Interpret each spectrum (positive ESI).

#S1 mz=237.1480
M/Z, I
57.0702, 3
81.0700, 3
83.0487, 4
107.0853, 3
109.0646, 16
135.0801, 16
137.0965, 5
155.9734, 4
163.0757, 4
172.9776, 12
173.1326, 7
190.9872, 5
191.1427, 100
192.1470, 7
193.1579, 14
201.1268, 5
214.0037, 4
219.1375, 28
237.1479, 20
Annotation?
Composition C14H21O3+; not identified further. Observed at 6.0 min.
Peak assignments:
  237.1479: C14H21O3+ (precursor)
  219.1375: C14H19O2+ (loss of H2O)
  201.1268: C14H17O+ (loss of 2 H2O)
  193.1579: C13H21O+ (loss of CO2)
  191.1427: C13H19O+ (loss of CH2O2)
  173.1326: C13H17+ (loss of CH2O2 + H2O)
  137.0965: C9H13O+ (loss of C5H8O2)
  135.0801: C9H11O+ (loss of C5H10O2)
  109.0646: C7H9O+ (loss of C7H12O2)
  83.0487: C5H7O+ (loss of C9H14O2)

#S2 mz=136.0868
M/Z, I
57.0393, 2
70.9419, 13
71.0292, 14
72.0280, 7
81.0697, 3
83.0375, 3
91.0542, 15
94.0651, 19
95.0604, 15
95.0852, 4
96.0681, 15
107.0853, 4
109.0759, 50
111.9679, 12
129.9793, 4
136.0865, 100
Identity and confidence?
Composition C7H10N3+; not identified further. Observed at 6.0 min.
Peak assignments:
  136.0865: C7H10N3+ (precursor)
  109.0759: C6H9N2+ (loss of HCN)
  95.0604: C5H7N2+ (loss of C2H3N)
  94.0651: C6H8N+ (loss of CH2N2)
  81.0697: C6H9+ (loss of CHN3)

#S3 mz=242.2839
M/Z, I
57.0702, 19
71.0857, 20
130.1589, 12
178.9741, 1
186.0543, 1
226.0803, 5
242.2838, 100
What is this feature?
Composition C16H36N+; not identified further. Likely class: Organonitrogen compounds. Observed at 6.1 min.
Peak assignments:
  242.2838: C16H36N+ (precursor)
  130.1589: C8H20N+ (loss of C8H16)
  71.0857: C5H11+ (loss of C11H25N)
  57.0702: C4H9+ (loss of C12H27N)

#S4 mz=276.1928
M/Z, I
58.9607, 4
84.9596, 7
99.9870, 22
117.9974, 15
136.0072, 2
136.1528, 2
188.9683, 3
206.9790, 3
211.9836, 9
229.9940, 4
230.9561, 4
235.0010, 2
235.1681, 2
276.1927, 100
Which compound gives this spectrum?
Unassigned. Observed at 6.3 min.

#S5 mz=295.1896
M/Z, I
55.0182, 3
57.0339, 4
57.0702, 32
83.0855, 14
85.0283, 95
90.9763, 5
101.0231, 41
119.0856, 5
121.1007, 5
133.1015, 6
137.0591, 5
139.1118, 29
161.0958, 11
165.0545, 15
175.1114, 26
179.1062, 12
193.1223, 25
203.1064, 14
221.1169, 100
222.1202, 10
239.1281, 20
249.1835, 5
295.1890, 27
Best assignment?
Ion C17H27O4+, likely [M+H]+ of C17H26O4; structure open. Observed at 6.5 min.
Peak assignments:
  295.1890: C17H27O4+ (precursor)
  249.1835: C16H25O2+ (loss of CH2O2)
  239.1281: C13H19O4+ (loss of C4H8)
  221.1169: C13H17O3+ (loss of C4H10O)
  193.1223: C12H17O2+ (loss of C5H10O2)
  179.1062: C11H15O2+ (loss of C6H12O2)
  175.1114: C12H15O+ (loss of C5H12O3)
  165.0545: C9H9O3+ (loss of C8H18O)
  161.0958: C11H13O+ (loss of C6H14O3)
  139.1118: C9H15O+ (loss of C8H12O3)
  137.0591: C8H9O2+ (loss of C9H18O2)
  133.1015: C10H13+ (loss of C7H14O4)
  121.1007: C9H13+ (loss of C8H14O4)
  119.0856: C9H11+ (loss of C8H16O4)
  101.0231: C4H5O3+ (loss of C13H22O)
  85.0283: C4H5O2+
  83.0855: C6H11+
  57.0702: C4H9+

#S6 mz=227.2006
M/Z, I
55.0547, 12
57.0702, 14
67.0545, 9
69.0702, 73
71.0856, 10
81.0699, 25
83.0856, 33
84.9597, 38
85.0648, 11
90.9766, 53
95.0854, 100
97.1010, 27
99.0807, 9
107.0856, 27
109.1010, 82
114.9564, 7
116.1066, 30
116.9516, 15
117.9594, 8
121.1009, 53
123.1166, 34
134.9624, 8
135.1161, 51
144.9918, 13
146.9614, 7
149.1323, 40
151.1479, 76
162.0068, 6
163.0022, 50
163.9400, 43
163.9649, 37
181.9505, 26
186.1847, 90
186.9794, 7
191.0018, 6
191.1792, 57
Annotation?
Ion C14H27O2+, likely [M+H]+ of C14H26O2; structure open. Observed at 6.6 min.
Peak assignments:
  191.1792: C14H23+ (loss of 2 H2O)
  151.1479: C11H19+ (loss of C3H8O2)
  149.1323: C11H17+ (loss of C3H10O2)
  123.1166: C9H15+ (loss of C5H12O2)
  121.1009: C9H13+ (loss of C5H14O2)
  109.1010: C8H13+ (loss of C6H14O2)
  107.0856: C8H11+ (loss of C6H16O2)
  99.0807: C6H11O+ (loss of C8H16O)
  97.1010: C7H13+ (loss of C7H14O2)
  95.0854: C7H11+ (loss of C7H16O2)
  85.0648: C5H9O+ (loss of C9H18O)
  83.0856: C6H11+ (loss of C8H16O2)
  81.0699: C6H9+ (loss of C8H18O2)
  71.0856: C5H11+ (loss of C9H16O2)
  69.0702: C5H9+ (loss of C9H18O2)
  67.0545: C5H7+ (loss of C9H20O2)
  57.0702: C4H9+ (loss of C10H18O2)
  55.0547: C4H7+ (loss of C10H20O2)

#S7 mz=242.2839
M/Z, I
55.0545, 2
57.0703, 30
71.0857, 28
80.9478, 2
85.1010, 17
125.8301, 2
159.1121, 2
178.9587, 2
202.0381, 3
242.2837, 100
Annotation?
Composition C16H36N+; not identified further. Observed at 6.8 min.
Peak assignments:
  242.2837: C16H36N+ (precursor)
  85.1010: C6H13+ (loss of C10H23N)
  71.0857: C5H11+ (loss of C11H25N)
  57.0703: C4H9+ (loss of C12H27N)
  55.0545: C4H7+ (loss of C12H29N)

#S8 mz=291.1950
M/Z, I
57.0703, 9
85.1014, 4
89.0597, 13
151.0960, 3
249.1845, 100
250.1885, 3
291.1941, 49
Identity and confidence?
Composition C18H27O3+; not identified further. Observed at 7.0 min.
Peak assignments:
  291.1941: C18H27O3+ (precursor)
  249.1845: C16H25O2+ (loss of C2H2O)
  57.0703: C4H9+

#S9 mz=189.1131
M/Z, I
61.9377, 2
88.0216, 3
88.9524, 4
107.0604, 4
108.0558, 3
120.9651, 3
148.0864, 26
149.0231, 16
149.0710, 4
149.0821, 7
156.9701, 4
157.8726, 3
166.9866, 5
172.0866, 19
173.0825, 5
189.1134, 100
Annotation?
Composition C10H13N4+; not identified further. Observed at 7.3 min.
Peak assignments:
  189.1134: C10H13N4+ (precursor)
  173.0825: C9H9N4+ (loss of CH4)
  172.0866: C10H10N3+ (loss of NH3)
  149.0821: C7H9N4+ (loss of C3H4)
  148.0864: C8H10N3+ (loss of C2H3N)
  108.0558: C5H6N3+ (loss of C5H7N)
  107.0604: C6H7N2+ (loss of C4H6N2)

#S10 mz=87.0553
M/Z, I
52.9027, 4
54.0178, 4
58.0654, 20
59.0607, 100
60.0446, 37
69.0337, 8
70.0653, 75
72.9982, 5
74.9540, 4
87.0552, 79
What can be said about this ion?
Ion C3H7N2O+, likely [M+H]+ of C3H6N2O; structure open. Likely class: Carboxylic acids and derivatives. Observed at 7.3 min.
Peak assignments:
  87.0552: C3H7N2O+ (precursor)
  60.0446: C2H6NO+ (loss of HCN)
  59.0607: C2H7N2+ (loss of CO)
Candidates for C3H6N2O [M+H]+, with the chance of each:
  N-methanimidoyl-N-methylformamide, CN(C=N)C=O, p=0.31
  3-aminoazetidin-2-one, NC1CNC1=O, p=0.07
  N-(methyliminomethyl)formamide, CN=CNC=O, p=0.05
  not listed, p=0.57

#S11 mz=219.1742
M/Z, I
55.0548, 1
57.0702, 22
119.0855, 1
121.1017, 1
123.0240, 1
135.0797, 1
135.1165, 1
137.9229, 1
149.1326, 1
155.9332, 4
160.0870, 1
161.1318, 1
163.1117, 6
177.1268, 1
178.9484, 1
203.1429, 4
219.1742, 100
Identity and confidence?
Ion C15H23O+, likely [M+H]+ of C15H22O; structure open. Observed at 7.4 min.
Peak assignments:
  219.1742: C15H23O+ (precursor)
  203.1429: C14H19O+ (loss of CH4)
  163.1117: C11H15O+ (loss of C4H8)
  161.1318: C12H17+ (loss of C3H6O)
  135.1165: C10H15+ (loss of C5H8O)
  135.0797: C9H11O+ (loss of C6H12)
  119.0855: C9H11+ (loss of C6H12O)
  57.0702: C4H9+ (loss of C11H14O)
Candidates, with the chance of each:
  3,5-Di-tert-butylbenzaldehyde, CC(C)(C)c1cc(C=O)cc(C(C)(C)C)c1 as [M+H]+, p=0.28
  C=C1C=C(C(C)(C)C)C(=O)C(C(C)(C)C)=C1 as [M+H]+, p=0.13
  3,5-Di-tert-butyl-4-hydroxybenzyl alcohol, CC(C)(C)c1cc(CO)cc(C(C)(C)C)c1O as [M+H-H2O]+, p=0.03
  not listed, p=0.56

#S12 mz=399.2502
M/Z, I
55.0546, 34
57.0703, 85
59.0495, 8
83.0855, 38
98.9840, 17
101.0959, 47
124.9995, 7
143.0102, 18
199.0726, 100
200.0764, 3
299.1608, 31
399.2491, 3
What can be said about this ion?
Tri(butoxyethyl)phosphate, CCCCOCCOP(=O)(OCCOCCCC)OCCOCCCC; C18H39O7P, [M+H]+. No standard was run. Likely class: Organic phosphoric acids and derivatives. Observed at 7.4 min.
Peak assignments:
  399.2491: C18H40O7P+ (precursor)
  299.1608: C12H28O6P+ (piece *OP(=O)(OCCOCCCC)OCCOCCCC)
  199.0726: C6H16O5P+
  143.0102: C2H8O5P+
  124.9995: C2H6O4P+
  101.0959: C6H13O+ (piece *CCOCCCC)
  98.9840: H4O4P+
  83.0855: C6H11+
  59.0495: C3H7O+
  57.0703: C4H9+ (piece *CCCC)
  55.0546: C4H7+
Candidates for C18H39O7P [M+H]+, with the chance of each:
  Tri(butoxyethyl)phosphate, CCCCOCCOP(=O)(OCCOCCCC)OCCOCCCC, p=0.97
  not listed, p=0.03

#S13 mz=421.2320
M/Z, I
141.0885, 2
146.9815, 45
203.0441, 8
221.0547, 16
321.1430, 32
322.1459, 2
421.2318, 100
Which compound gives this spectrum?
Ion C18H39NaO7P+, likely [M+Na]+ of C18H39O7P; structure open. Likely class: Organic phosphoric acids and derivatives. Observed at 7.4 min.
Peak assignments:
  421.2318: C18H39NaO7P+ (precursor)
  321.1430: C12H27NaO6P+ (loss of C6H12O)
  221.0547: C6H15NaO5P+
  203.0441: C6H13NaO4P+
  146.9815: C2H5NaO4P+
  141.0885: C6H14NaO2+
Candidates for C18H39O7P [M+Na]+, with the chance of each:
  Tri(butoxyethyl)phosphate, CCCCOCCOP(=O)(OCCOCCCC)OCCOCCCC, p=0.17
  not listed, p=0.83

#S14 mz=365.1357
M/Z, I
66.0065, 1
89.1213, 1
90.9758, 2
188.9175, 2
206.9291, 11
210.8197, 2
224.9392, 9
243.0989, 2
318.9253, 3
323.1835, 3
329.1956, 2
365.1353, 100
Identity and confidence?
Unknown. Observed at 7.4 min.

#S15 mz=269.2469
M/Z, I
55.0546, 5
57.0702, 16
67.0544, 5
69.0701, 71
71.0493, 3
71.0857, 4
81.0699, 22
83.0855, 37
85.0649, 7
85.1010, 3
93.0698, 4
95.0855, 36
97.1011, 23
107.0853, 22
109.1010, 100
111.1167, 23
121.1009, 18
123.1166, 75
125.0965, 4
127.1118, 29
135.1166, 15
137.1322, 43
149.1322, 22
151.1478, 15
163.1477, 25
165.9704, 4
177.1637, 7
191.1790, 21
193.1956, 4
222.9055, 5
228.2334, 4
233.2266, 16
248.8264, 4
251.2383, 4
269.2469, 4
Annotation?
Ion C17H33O2+, likely [M+H]+ of C17H32O2; structure open. Observed at 7.5 min.
Peak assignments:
  269.2469: C17H33O2+ (precursor)
  233.2266: C17H29+ (loss of 2 H2O)
  193.1956: C14H25+ (loss of C3H8O2)
  191.1790: C14H23+ (loss of C3H10O2)
  151.1478: C11H19+ (loss of C6H14O2)
  137.1322: C10H17+ (loss of C7H16O2)
  135.1166: C10H15+ (loss of C7H18O2)
  127.1118: C8H15O+ (loss of C9H18O)
  125.0965: C8H13O+ (loss of C9H20O)
  123.1166: C9H15+ (loss of C8H18O2)
  121.1009: C9H13+ (loss of C8H20O2)
  111.1167: C8H15+ (loss of C9H18O2)
  109.1010: C8H13+ (loss of C9H20O2)
  107.0853: C8H11+ (loss of C9H22O2)
  97.1011: C7H13+ (loss of C10H20O2)
  95.0855: C7H11+ (loss of C10H22O2)
  93.0698: C7H9+ (loss of C10H24O2)
  85.0649: C5H9O+ (loss of C12H24O)
  83.0855: C6H11+ (loss of C11H22O2)
  81.0699: C6H9+ (loss of C11H24O2)
  71.0857: C5H11+ (loss of C12H22O2)
  69.0701: C5H9+
  67.0544: C5H7+
  57.0702: C4H9+
  55.0546: C4H7+
Candidates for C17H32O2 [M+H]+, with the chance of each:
  CC(O)CC1C(C)(O)CCC2C(C)(C)CCCC21C, p=0.16
  not listed, p=0.84

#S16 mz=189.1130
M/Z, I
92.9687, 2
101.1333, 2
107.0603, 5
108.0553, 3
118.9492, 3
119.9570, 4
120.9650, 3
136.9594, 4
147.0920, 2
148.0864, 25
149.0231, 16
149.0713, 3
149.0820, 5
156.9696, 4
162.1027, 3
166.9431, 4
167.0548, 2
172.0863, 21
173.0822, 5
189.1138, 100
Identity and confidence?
Composition C10H13N4+; not identified further. Observed at 7.8 min.
Peak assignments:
  189.1138: C10H13N4+ (precursor)
  173.0822: C9H9N4+ (loss of CH4)
  172.0863: C10H10N3+ (loss of NH3)
  162.1027: C9H12N3+ (loss of HCN)
  149.0820: C7H9N4+ (loss of C3H4)
  148.0864: C8H10N3+ (loss of C2H3N)
  147.0920: C9H11N2+ (loss of CH2N2)
  108.0553: C5H6N3+ (loss of C5H7N)
  107.0603: C6H7N2+ (loss of C4H6N2)

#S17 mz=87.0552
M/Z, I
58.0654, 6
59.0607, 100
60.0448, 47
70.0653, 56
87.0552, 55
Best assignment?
Ion C3H7N2O+, likely [M+H]+ of C3H6N2O; structure open. Likely class: Carboxylic acids and derivatives. Observed at 7.8 min.
Peak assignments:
  87.0552: C3H7N2O+ (precursor)
  60.0448: C2H6NO+ (loss of HCN)
  59.0607: C2H7N2+ (loss of CO)
Candidates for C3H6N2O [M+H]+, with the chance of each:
  N-methanimidoyl-N-methylformamide, CN(C=N)C=O, p=0.31
  3-aminoazetidin-2-one, NC1CNC1=O, p=0.07
  N-(methyliminomethyl)formamide, CN=CNC=O, p=0.05
  not listed, p=0.57

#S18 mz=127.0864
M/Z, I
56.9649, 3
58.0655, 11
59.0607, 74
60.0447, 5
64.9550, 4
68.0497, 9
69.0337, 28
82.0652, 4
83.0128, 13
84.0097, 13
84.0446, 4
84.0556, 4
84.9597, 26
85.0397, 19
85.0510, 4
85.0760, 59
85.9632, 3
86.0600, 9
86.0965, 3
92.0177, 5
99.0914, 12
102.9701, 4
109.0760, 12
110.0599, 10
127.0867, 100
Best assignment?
Composition C6H11N2O+; not identified further. Observed at 7.9 min.
Peak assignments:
  127.0867: C6H11N2O+ (precursor)
  110.0599: C6H8NO+ (loss of NH3)
  109.0760: C6H9N2+ (loss of H2O)
  99.0914: C5H11N2+ (loss of CO)
  86.0600: C4H8NO+ (loss of C2H3N)
  85.0760: C4H9N2+ (loss of C2H2O)
  85.0397: C3H5N2O+ (loss of C3H6)
  84.0446: C4H6NO+ (loss of C2H5N)
  82.0652: C5H8N+ (loss of CH3NO)
  69.0337: C4H5O+ (loss of C2H6N2)
  68.0497: C4H6N+ (loss of C2H5NO)
  60.0447: C2H6NO+ (loss of C4H5N)
  59.0607: C2H7N2+ (loss of C4H4O)
  58.0655: C3H8N+ (loss of C3H3NO)

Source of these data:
Source given for the study: food fermentation metagenome
Acquired on: Q Exactive
Preparation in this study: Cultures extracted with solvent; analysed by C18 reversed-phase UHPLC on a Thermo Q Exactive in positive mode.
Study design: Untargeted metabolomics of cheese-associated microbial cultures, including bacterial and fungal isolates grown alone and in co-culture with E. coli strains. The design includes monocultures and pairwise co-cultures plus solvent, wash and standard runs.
Method: C18 RP-UHPLC positive, Q Exactive
Data set: cheese cultures - Jan 2018
Tags: cheese, bacteria, fungi, untargeted
